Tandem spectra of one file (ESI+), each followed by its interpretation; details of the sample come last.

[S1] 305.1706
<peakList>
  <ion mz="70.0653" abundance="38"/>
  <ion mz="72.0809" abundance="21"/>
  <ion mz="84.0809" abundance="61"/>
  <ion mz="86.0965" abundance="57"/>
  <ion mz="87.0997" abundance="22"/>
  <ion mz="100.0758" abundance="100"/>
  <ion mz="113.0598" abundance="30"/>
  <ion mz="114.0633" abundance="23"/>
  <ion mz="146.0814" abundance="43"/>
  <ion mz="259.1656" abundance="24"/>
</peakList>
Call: Unassigned. It comes off at 0.9 min.

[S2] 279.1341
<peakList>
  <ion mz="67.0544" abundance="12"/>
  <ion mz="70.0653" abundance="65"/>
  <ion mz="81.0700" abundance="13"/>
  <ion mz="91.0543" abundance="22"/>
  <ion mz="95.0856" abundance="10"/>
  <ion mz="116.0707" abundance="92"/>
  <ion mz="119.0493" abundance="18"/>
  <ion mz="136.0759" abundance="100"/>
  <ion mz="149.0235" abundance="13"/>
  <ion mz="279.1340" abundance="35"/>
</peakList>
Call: Marker ions: 136.0759 tyrosine immonium, 91.0543 benzyl/tropylium, 70.0653 pyrrolinium (proline/pyrrolidine immonium). [M+H]+ of C14H18N2O4. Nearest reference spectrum tyrosyl-proline, NC(Cc1ccc(O)cc1)C(=O)N1CCCC1C(=O)O; the fit is partial, so an isomer is as likely. It comes off at 0.9 min.

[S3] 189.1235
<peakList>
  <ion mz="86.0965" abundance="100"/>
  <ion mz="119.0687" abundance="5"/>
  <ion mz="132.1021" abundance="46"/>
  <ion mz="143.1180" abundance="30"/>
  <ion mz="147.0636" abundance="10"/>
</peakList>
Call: Assigned ions: 143.1180 C7H15N2O+, 132.1021 C6H14NO2+, 86.0965 C5H12N+. Ion formula C8H17N2O3+; adduct and structure open. It comes off at 0.9 min.

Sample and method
Organism: Mus musculus
Instrument: Q Exactive
Time: 12 days post infection
Method: reverse phase C8, positive ESI, Q Exactive Plus, ddMS2
Treatment: uninfected control
Material: colon contents
Data set: Mice GIMap Large-Intestine Positive
